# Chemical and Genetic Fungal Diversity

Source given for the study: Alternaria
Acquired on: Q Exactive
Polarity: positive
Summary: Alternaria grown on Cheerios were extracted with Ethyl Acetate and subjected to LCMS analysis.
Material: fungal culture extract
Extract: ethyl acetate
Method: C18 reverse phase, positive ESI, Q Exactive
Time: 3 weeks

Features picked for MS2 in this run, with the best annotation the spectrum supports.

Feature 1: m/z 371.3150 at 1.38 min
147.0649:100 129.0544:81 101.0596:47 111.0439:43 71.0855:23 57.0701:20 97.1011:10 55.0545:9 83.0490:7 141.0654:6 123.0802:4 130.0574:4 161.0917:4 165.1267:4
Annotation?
C22H42O4, [M+H]+: Di(2-ethylhexyl) adipate or an isomer (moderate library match). CCCCC(CC)COC(=O)CCCCC(=O)OCC(CC)CCCC. (Lipids and lipid-like molecules > Fatty Acyls).
Peak assignments: m/z 55.0545 C4H7+; m/z 57.0701 C4H9+; m/z 71.0855 C5H11+; m/z 101.0596 C5H9O2+; m/z 111.0439 C6H7O2+; m/z 129.0544 C6H9O3+; m/z 147.0649 C6H11O4+

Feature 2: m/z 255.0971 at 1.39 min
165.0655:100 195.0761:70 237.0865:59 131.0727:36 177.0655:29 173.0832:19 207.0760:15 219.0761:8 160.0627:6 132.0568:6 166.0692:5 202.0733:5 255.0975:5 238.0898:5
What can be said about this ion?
The ion is C11H15N2O5+. Class: Benzene and substituted derivatives. Confidence 1.00.
Peak assignments: m/z 131.0727 C9H9N+•; m/z 165.0655 C8H9N2O2+; m/z 177.0655 C9H9N2O2+; m/z 195.0761 C9H11N2O3+; m/z 207.0760 C10H11N2O3+; m/z 219.0761 C11H11N2O3+; m/z 237.0865 C11H13N2O4+; m/z 255.0975 C11H15N2O5+ precursor

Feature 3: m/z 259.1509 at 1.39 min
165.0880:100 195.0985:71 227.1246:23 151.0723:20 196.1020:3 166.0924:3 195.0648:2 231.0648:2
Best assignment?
C9H19N6O3+; most likely C9H18N6O3 as [M+H]+. No structure assigned. Class: Triazines. Confidence 0.97.
Ranked candidates for C9H18N6O3 [M+H]+: COCNc1nc(NCOC)nc(NCOC)n1 (0.45); COCNc1nc(N)nc(N(COC)COC)n1 (0.24); other (0.31)
Peak assignments: m/z 165.0880 C6H9N6+; m/z 195.0985 C7H11N6O+; m/z 227.1246 C8H15N6O2+

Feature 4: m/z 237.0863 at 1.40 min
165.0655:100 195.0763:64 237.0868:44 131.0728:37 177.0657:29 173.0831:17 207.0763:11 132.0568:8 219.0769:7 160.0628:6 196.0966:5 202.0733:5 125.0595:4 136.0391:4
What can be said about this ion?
Best ion formula, uncertain: C11H13N2O4+. Confidence 0.78.
Peak assignments: m/z 125.0595 C7H9O2+; m/z 131.0728 C9H9N+•; m/z 165.0655 C8H9N2O2+; m/z 177.0657 C9H9N2O2+; m/z 195.0763 C9H11N2O3+; m/z 207.0763 C10H11N2O3+; m/z 219.0769 C11H11N2O3+; m/z 237.0868 C11H13N2O4+ precursor

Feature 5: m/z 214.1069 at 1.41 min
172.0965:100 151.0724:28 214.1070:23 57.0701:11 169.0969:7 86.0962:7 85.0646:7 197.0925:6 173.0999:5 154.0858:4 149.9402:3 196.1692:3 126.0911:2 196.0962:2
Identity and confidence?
The ion is C10H16NO4+. Confidence 1.00.
Peak assignments: m/z 57.0701 C4H9+; m/z 85.0646 C5H9O+; m/z 86.0962 C5H12N+; m/z 154.0858 C8H12NO2+; m/z 172.0965 C8H14NO3+; m/z 214.1070 C10H16NO4+ precursor

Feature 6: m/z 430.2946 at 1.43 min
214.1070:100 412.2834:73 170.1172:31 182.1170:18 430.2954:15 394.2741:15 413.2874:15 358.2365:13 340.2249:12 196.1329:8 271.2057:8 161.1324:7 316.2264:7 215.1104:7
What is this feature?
Level 2: C26H39NO4 | [M+H]+ | CCC(C)c1c(O)c(C(=O)C2C3C(C)CC(C)CC3C=CC2C2(C)OC2C)c(O)n1C.
Peak assignments: m/z 161.1324 C12H17+; m/z 170.1172 C9H16NO2+ from *c1c(O)c(C(C)CC)n(C)c1O; m/z 182.1170 C10H16NO2+; m/z 196.1329 C11H18NO2+; m/z 214.1070 C10H16NO4+; m/z 316.2264 C20H30NO2+; m/z 358.2365 C22H32NO3+ from *C1C=CC2CC(C)CC(C)C2C1C(=O)c1c(O)c(C(C)CC)n(C)c1O; m/z 394.2741 C26H36NO2+; m/z 412.2834 C26H38NO3+; m/z 430.2954 C26H40NO4+ precursor

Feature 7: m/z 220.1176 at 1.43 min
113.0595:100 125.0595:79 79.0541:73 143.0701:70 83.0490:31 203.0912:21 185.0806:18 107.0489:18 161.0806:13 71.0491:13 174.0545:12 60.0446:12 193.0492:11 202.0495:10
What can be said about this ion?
The ion is C9H18NO5+. Confidence 1.00.
Peak assignments: m/z 71.0491 C4H7O+; m/z 79.0541 C6H7+; m/z 83.0490 C5H7O+; m/z 107.0489 C7H7O+; m/z 113.0595 C6H9O2+; m/z 125.0595 C7H9O2+; m/z 143.0701 C7H11O3+; m/z 161.0806 C7H13O4+; m/z 185.0806 C9H13O4+; m/z 203.0912 C9H15O5+

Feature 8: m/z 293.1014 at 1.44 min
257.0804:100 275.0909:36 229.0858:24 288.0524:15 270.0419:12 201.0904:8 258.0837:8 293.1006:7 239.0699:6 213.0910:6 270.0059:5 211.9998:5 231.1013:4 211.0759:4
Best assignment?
Formula C15H16O6, ion [M+H]+. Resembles Altenuene (COc1cc(O)c2c(c1)C1=CC(O)C(O)CC1(C)OC2=O) but not peak for peak; possibly an isomer. Belongs to Benzopyrans.
Peak assignments: m/z 201.0904 C13H13O2+; m/z 211.0759 C14H11O2+; m/z 213.0910 C14H13O2+; m/z 229.0858 C14H13O3+; m/z 231.1013 C14H15O3+; m/z 239.0699 C15H11O3+; m/z 257.0804 C15H13O4+; m/z 275.0909 C15H15O5+; m/z 293.1006 C15H17O6+ precursor

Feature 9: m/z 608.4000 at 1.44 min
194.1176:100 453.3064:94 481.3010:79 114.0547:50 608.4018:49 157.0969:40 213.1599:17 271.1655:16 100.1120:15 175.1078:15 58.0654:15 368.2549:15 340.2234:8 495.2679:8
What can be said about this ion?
C31H54N5O7+; most likely C31H53N5O7 as [M+H]+. No structure assigned. Class: Peptidomimetics. Confidence 0.99.
Ranked candidates for C31H53N5O7 [M+H]+: CCC(C)C1NC(=O)C2CCCN2C(=O)C(C(C)CC)OC(=O)CCNC(=O)C(C)N(C)C(=O)C(C(C)CC)N(C)C1=O (0.07); CCC(C)C1N=C(O)C2CCCN2C(=O)C(CC(C)C)OC(=O)CCN=C(O)C(C)N(C)C(=O)C(C(C)CC)N(C)C1=O (0.06); other (0.87)
Peak assignments: m/z 58.0654 C3H8N+; m/z 100.1120 C6H14N+; m/z 114.0547 C5H8NO2+; m/z 157.0969 C7H13N2O2+; m/z 175.1078 C7H15N2O3+; m/z 194.1176 C11H16NO2+; m/z 213.1599 C11H21N2O2+; m/z 271.1655 C13H23N2O4+; m/z 340.2234 C17H30N3O4+; m/z 453.3064 C23H41N4O5+; m/z 481.3010 C24H41N4O6+; m/z 608.4018 C31H54N5O7+ precursor

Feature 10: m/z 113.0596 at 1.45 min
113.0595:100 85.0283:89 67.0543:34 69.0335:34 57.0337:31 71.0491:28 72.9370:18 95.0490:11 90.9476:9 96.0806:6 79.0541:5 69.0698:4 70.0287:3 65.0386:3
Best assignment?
The ion is C6H9O2+. Confidence 1.00.
Peak assignments: m/z 57.0337 C3H5O+; m/z 67.0543 C5H7+; m/z 69.0335 C4H5O+; m/z 69.0698 C5H9+; m/z 71.0491 C4H7O+; m/z 85.0283 C4H5O2+; m/z 95.0490 C6H7O+; m/z 113.0595 C6H9O2+ precursor

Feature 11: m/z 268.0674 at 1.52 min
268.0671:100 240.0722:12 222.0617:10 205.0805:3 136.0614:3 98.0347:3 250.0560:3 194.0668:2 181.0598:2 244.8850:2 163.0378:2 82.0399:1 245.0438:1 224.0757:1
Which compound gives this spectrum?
C9H10N5O5+; most likely C9H9N5O5 as [M+H]+. No structure assigned. Confidence 0.75.
Peak assignments: m/z 82.0399 C3H4N3+; m/z 98.0347 C3H4N3O+; m/z 136.0614 C5H6N5+; m/z 163.0378 C7H5N3O2+•; m/z 181.0598 C8H9N2O3+; m/z 194.0668 C7H8N5O2+; m/z 222.0617 C8H8N5O3+; m/z 240.0722 C8H10N5O4+; m/z 250.0560 C9H8N5O4+; m/z 268.0671 C9H10N5O5+ precursor

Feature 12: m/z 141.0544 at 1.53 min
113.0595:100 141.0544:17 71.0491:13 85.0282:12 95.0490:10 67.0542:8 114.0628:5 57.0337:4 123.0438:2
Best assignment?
The ion is C7H9O3+. Confidence 1.00.
Peak assignments: m/z 67.0542 C5H7+; m/z 71.0491 C4H7O+; m/z 85.0282 C4H5O2+; m/z 95.0490 C6H7O+; m/z 113.0595 C6H9O2+; m/z 141.0544 C7H9O3+ precursor
